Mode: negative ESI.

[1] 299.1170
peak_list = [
    (67.0292, 16, "C3H3N2-"),
    (70.0291, 19, "C3H4NO-"),
    (74.0239, 40, "C2H4NO2-"),
    (82.0287, 25, "C4H4NO-"),
    (93.0450, 20, "C5H5N2-"),
    (111.0193, 20, "C4H3N2O2-"),
    (113.0349, 58, "C4H5N2O2-"),
    (115.0869, 32, "C5H11N2O-"),
    (124.0395, 28, "C6H6NO2-"),
    (130.0865, 54, "C6H12NO2-"),
    (131.0108, 17),
    (143.1187, 22, "C7H15N2O-"),
    (144.1221, 33),
    (167.0451, 28, "C7H7N2O3-"),
    (168.0495, 38),
    (193.0728, 74, "C7H14ClN2O2-"),
    (224.1105, 33),
    (255.1548, 77),
    (263.1399, 100, "C14H19N2O3- (loss of HCl)")
]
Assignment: Valylphenylalanine, CC(C)C(N)C(=O)NC(Cc1ccccc1)C(=O)O or a close isomer (C14H20N2O3, [M+Cl]-). This ion alone may not settle the call. Observed at 2.2 min. Collision energy 57.

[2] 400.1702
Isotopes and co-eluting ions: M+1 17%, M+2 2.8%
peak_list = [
    (68.9946, 100, "CF3-"),
    (100.9818, 23),
    (104.9428, 30),
    (112.9847, 93, "C2F3O2-"),
    (230.9071, 26)
]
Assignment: Likely formula C13H25N3O4 ([M+CF3COO]-, ion C15H25F3N3O6-). Likely class: Polypeptides. This ion alone may not settle the call. Observed at 2.4 min. Collision energy 57.

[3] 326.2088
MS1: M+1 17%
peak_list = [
    (114.0553, 100, "C5H8NO2-"),
    (181.1339, 7, "C10H17N2O-"),
    (183.1499, 5, "C10H19N2O-"),
    (211.1441, 16, "C11H19N2O2-"),
    (282.2183, 4, "C15H28N3O2- (loss of CO2)"),
    (326.2083, 44, "C16H28N3O4- precursor")
]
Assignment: Likely formula C16H29N3O4 ([M-H]-, ion C16H28N3O4-). Likely class: Carboxylic acids and derivatives. Observed at 2.3 min. Collision energy 57.

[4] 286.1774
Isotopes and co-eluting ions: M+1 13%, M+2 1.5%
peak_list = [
    (116.0709, 31, "C5H10NO2-"),
    (129.1026, 36, "C6H13N2O-"),
    (139.0869, 3, "C7H11N2O-"),
    (141.1024, 3, "C7H13N2O-"),
    (143.1183, 4, "C7H15N2O-"),
    (169.0975, 7, "C8H13N2O2-"),
    (242.1872, 13, "C12H24N3O2- (loss of CO2)"),
    (286.1774, 100, "C13H24N3O4- precursor")
]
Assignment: Composition C13H24N3O4-; not identified further. Possibly formed in the source. Observed at 2.4 min. Collision energy 57.

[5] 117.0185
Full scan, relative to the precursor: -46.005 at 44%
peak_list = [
    (73.0285, 100, "C3H5O2- (loss of CO2)"),
    (74.0731, 15),
    (104.9444, 15),
    (117.0188, 24, "C4H5O4- precursor")
]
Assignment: Composition C4H5O4-; not identified further. Observed at 2.3 min. Collision energy 57.

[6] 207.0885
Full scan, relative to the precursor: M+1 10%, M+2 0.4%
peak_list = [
    (67.0292, 28, "C3H3N2-"),
    (93.0450, 14, "C5H5N2-"),
    (98.0238, 6, "C4H4NO2-"),
    (113.0347, 8, "C4H5N2O2- (loss of C5H6N2)"),
    (125.0348, 5, "C5H5N2O2- (loss of C4H6N2)"),
    (127.0505, 100, "C5H7N2O2- (loss of C4H4N2)"),
    (139.0505, 8, "C6H7N2O2- (loss of C3H4N2)"),
    (164.0826, 10, "C8H10N3O- (loss of HNCO)"),
    (207.0884, 77, "C9H11N4O2- precursor")
]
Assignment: Likely formula C9H12N4O2 ([M-H]-, ion C9H11N4O2-). Observed at 2.3 min. Collision energy 57.
Structure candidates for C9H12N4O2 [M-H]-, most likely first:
3-(1H-imidazol-5-ylmethyl)-6-methylpiperazine-2,5-dione, CC1NC(=O)C(Cc2cnc[nH]2)NC1=O (in silico) 0.15
none of these 0.85

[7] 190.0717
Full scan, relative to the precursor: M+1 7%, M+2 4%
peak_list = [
    (55.0181, 17, "C3H3O-"),
    (68.0496, 6, "C4H6N-"),
    (71.0129, 7, "C3H3O2-"),
    (72.0082, 100, "C2H2NO2-"),
    (73.0284, 8, "C3H5O2-"),
    (87.0443, 9, "C4H7O2-"),
    (96.0450, 7, "C5H6NO- (loss of C2H6O4)"),
    (100.0396, 18, "C4H6NO2- (loss of C3H6O3)"),
    (114.0553, 39, "C5H8NO2- (loss of C2H4O3)"),
    (128.0346, 34, "C5H6NO3- (loss of C2H6O2)"),
    (158.0447, 14, "C6H8NO4- (loss of CH4O)"),
    (190.0713, 16, "C7H12NO5- precursor")
]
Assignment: Likely formula C7H13NO5 ([M-H]-, ion C7H12NO5-). Observed at 2.2 min. Collision energy 57.
Structure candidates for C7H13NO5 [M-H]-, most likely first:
COC(=O)C(C)NC(CO)C(=O)O (in silico) 0.07
COC(=O)C(CO)NC(C)C(=O)O (in silico) 0.03
none of these 0.90

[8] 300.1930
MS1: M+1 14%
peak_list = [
    (74.0239, 8, "C2H4NO2-"),
    (88.0396, 37, "C3H6NO2-"),
    (115.0870, 4, "C5H11N2O-"),
    (116.0709, 7, "C5H10NO2-"),
    (129.1028, 4, "C6H13N2O-"),
    (130.0866, 10, "C6H12NO2-"),
    (143.1181, 10, "C7H15N2O-"),
    (157.1340, 7, "C8H17N2O-"),
    (181.1344, 2, "C10H17N2O-"),
    (183.1492, 2, "C10H19N2O-"),
    (211.1453, 3, "C11H19N2O2- (loss of C3H7NO2)"),
    (256.2030, 7, "C13H26N3O2- (loss of CO2)"),
    (300.1932, 100, "C14H26N3O4- precursor")
]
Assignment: Likely formula C14H27N3O4 ([M-H]-, ion C14H26N3O4-). Observed at 2.4 min. Collision energy 57.
Structure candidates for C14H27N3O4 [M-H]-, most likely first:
Leu-Val-Ala, CC(C)CC(N)C(=O)NC(C(=O)NC(C)C(=O)O)C(C)C 0.09
Ile-Val-Ala, CCC(C)C(N)C(=O)NC(C(=O)NC(C)C(=O)O)C(C)C 0.03
none of these 0.88

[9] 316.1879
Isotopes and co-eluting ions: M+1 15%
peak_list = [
    (73.0398, 8, "C2H5N2O-"),
    (116.0709, 41, "C5H10NO2-"),
    (130.0866, 12, "C6H12NO2-"),
    (140.0713, 5, "C7H10NO2-"),
    (143.1188, 4, "C7H15N2O-"),
    (169.0977, 6, "C8H13N2O2-"),
    (185.1656, 40, "C10H21N2O-"),
    (242.1866, 7, "C12H24N3O2- (loss of C2H2O3)"),
    (286.1768, 8, "C13H24N3O4- (loss of CH2O)"),
    (316.1880, 100, "C14H26N3O5- precursor")
]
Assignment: Likely formula C14H27N3O5 ([M-H]-, ion C14H26N3O5-). Observed at 2.4 min. Collision energy 57.
Structure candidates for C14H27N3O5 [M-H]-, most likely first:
Ser-Ile-Val, CCC(C)C(NC(=O)C(N)CO)C(=O)NC(C(=O)O)C(C)C 0.17
Ser-Leu-Val, CC(C)CC(NC(=O)C(N)CO)C(=O)NC(C(=O)O)C(C)C 0.16
none of these 0.67

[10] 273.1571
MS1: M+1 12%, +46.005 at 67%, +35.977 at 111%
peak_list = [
    (73.0398, 17, "C2H5N2O-"),
    (151.0876, 5, "C8H11N2O-"),
    (168.1140, 9, "C8H14N3O-"),
    (169.0973, 4, "C8H13N2O2-"),
    (186.1244, 30, "C8H16N3O2- (loss of C3H5NO2)"),
    (225.1353, 13, "C10H17N4O2- (loss of CH4O2)"),
    (229.0978, 8),
    (243.1462, 100, "C10H19N4O3- (loss of CH2O)"),
    (255.1462, 7, "C11H19N4O3- (loss of H2O)"),
    (273.1568, 29, "C11H21N4O4- precursor")
]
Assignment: Likely formula C11H22N4O4 ([M-H]-, ion C11H21N4O4-). Observed at 2.4 min. Collision energy 57.
Structure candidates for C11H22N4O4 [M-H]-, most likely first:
CC(C)CC(NC(=O)C(N)CO)C(=O)NCC(N)=O 0.23
CCC(C)C(NC(=O)C(N)CO)C(=O)NCC(N)=O (in silico) 0.03
none of these 0.74

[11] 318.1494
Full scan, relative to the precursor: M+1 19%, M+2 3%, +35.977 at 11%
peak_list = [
    (54.9974, 3),
    (74.0238, 45, "C2H4NO2-"),
    (88.0391, 3, "C3H6NO2-"),
    (143.1184, 9, "C7H15N2O-"),
    (150.0412, 8),
    (169.8109, 3),
    (226.1561, 4),
    (233.9526, 2),
    (243.1159, 11, "C11H19N2O2S- (loss of C2H5NO2)"),
    (274.1588, 4, "C12H24N3O2S- (loss of CO2)"),
    (282.0853, 8),
    (318.1493, 100, "C13H24N3O4S- precursor")
]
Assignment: Composition C13H24N3O4S-; not identified further. Observed at 2.4 min. Collision energy 57.

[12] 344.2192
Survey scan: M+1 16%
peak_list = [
    (52.0395, 8),
    (74.0237, 30, "C2H4NO2-"),
    (129.1028, 17, "C6H13N2O-"),
    (130.0865, 20, "C6H12NO2-"),
    (143.1182, 26, "C7H15N2O-"),
    (149.8953, 8),
    (256.2021, 16, "C13H26N3O2- (loss of C3H4O3)"),
    (290.1256, 9),
    (300.1931, 100, "C14H26N3O4- (loss of C2H4O)"),
    (344.2204, 43, "C16H30N3O5- precursor")
]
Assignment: Likely formula C16H31N3O5 ([M-H]-, ion C16H30N3O5-). Observed at 2.4 min. Collision energy 57.
Structure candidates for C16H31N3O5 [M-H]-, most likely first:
Ile-Ile-Thr, CCC(C)C(N)C(=O)NC(C(=O)NC(C(=O)O)C(C)O)C(C)CC 0.08
Ile-Leu-Thr, CCC(C)C(N)C(=O)NC(CC(C)C)C(=O)NC(C(=O)O)C(C)O 0.05
Leu-Leu-Thr, CC(C)CC(N)C(=O)NC(CC(C)C)C(=O)NC(C(=O)O)C(C)O 0.05
Leu-Ile-Thr, CCC(C)C(NC(=O)C(N)CC(C)C)C(=O)NC(C(=O)O)C(C)O 0.05
none of these 0.77

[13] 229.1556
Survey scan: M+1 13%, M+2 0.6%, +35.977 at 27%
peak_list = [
    (76.9239, 1),
    (84.8906, 1),
    (89.0450, 1),
    (116.0709, 22, "C5H10NO2-"),
    (185.1654, 16, "C10H21N2O- (loss of CO2)"),
    (229.1556, 100, "C11H21N2O3- precursor")
]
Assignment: Likely formula C11H22N2O3 ([M-H]-, ion C11H21N2O3-). Observed at 2.2 min. Collision energy 57.
Structure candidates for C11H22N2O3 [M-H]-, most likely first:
Leucylvaline, CC(C)CC(N)C(=O)NC(C(=O)O)C(C)C 0.28
H-Ile-Val-OH, CCC(C)C(N)C(=O)NC(C(=O)O)C(C)C 0.07
2-(2-aminohexanoylamino)-3-methylbutanoic acid, CCCCC(N)C(=O)NC(C(=O)O)C(C)C 0.04
none of these 0.61

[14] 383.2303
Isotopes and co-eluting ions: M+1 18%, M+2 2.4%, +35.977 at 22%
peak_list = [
    (98.0602, 1, "C5H8NO-"),
    (110.0602, 2, "C6H8NO-"),
    (116.0709, 9, "C5H10NO2-"),
    (129.1026, 10, "C6H13N2O-"),
    (139.0869, 4, "C7H11N2O-"),
    (141.1023, 4, "C7H13N2O-"),
    (169.0977, 5, "C8H13N2O2-"),
    (169.1342, 13, "C9H17N2O-"),
    (185.1664, 2),
    (186.1244, 2, "C8H16N3O2-"),
    (213.1242, 24, "C10H17N2O3-"),
    (226.1559, 2),
    (242.1879, 3),
    (383.2306, 100, "C18H31N4O5- precursor")
]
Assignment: Likely formula C18H32N4O5 ([M-H]-, ion C18H31N4O5-). Observed at 2.3 min. Collision energy 57.
Structure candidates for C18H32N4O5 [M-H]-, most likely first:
CC(C)CC(N)C(=O)NCC(=O)N1CCCC1C(=O)NC(C(=O)O)C(C)C (in silico) 0.10
CCC(C)C(N)C(=O)NCC(=O)N1CCCC1C(=O)NC(C(=O)O)C(C)C (in silico) 0.05
none of these 0.85

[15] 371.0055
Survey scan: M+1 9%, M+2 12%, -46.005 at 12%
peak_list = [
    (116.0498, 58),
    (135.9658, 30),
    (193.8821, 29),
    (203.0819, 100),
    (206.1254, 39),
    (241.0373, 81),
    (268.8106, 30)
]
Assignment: Not annotated. Observed at 2.3 min. Collision energy 57.

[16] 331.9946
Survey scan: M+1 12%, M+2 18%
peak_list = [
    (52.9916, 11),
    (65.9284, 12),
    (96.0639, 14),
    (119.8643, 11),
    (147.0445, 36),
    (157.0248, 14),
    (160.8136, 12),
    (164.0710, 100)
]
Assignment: Unassigned. Observed at 2.3 min. Collision energy 57.

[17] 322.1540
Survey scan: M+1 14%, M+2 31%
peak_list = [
    (69.0071, 7),
    (116.0712, 32, "C5H10NO2-"),
    (129.1027, 29, "C6H13N2O-"),
    (242.1885, 10),
    (286.1778, 100, "C13H24N3O4- (loss of HCl)")
]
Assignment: Likely formula C13H25N3O4 ([M+Cl]-, ion C13H25ClN3O4-). Observed at 2.4 min. Collision energy 57.
Structure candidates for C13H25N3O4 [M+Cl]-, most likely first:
Ile-Gly-Val, CCC(C)C(N)C(=O)NCC(=O)NC(C(=O)O)C(C)C 0.11
Leu-Gly-Val, CC(C)CC(N)C(=O)NCC(=O)NC(C(=O)O)C(C)C 0.10
none of these 0.79

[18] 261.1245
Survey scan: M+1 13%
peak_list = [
    (59.8984, 5),
    (113.0714, 27, "C5H9N2O-"),
    (114.0555, 10, "C5H8NO2-"),
    (137.0228, 5, "C7H5O3-"),
    (147.0444, 12, "C9H7O2-"),
    (202.9503, 5),
    (261.1245, 100, "C14H17N2O3- precursor")
]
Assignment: Composition C14H17N2O3-; not identified further. Observed at 2.3 min. Collision energy 57.

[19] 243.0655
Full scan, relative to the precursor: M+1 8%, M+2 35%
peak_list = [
    (82.0288, 49, "C4H4NO-"),
    (100.0396, 24, "C4H6NO2-"),
    (104.0860, 21),
    (127.0505, 59, "C5H7N2O2-"),
    (128.0343, 25),
    (181.0981, 22),
    (207.0889, 100, "C9H11N4O2- (loss of HCl)")
]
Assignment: Likely formula C9H12N4O2 ([M+Cl]-, ion C9H12ClN4O2-). Likely class: Carboxylic acids and derivatives. This ion alone may not settle the call. Observed at 2.3 min. Collision energy 57.

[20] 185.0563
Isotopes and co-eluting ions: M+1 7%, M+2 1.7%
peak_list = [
    (70.0287, 6, "C3H4NO-"),
    (71.0128, 4, "C3H3O2-"),
    (83.0241, 8, "C3H3N2O-"),
    (96.0443, 6, "C5H6NO- (loss of C2H3NO3)"),
    (97.0400, 13, "C4H5N2O- (loss of C3H4O3)"),
    (110.0112, 5),
    (113.0345, 6, "C4H5N2O2- (loss of C3H4O2)"),
    (123.0558, 6, "C6H7N2O- (loss of CH2O3)"),
    (125.0348, 11, "C5H5N2O2- (loss of C2H4O2)"),
    (141.0662, 100, "C6H9N2O2- (loss of CO2)"),
    (185.0562, 72, "C7H9N2O4- precursor")
]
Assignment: Composition C7H9N2O4-; not identified further. Observed at 2.5 min. Collision energy 57.

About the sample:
MS platform: Thermo Q Exactive HF hybrid Orbitrap
Preparation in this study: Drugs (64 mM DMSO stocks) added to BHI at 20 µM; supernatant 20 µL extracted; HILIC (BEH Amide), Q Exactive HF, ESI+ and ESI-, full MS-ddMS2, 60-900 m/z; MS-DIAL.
Material: bacterial growth medium
Treatment: PicrotinPicrotoxinin
Dose: 20 µM
Run type: medium control
Medium: Brain Heart Infusion
Data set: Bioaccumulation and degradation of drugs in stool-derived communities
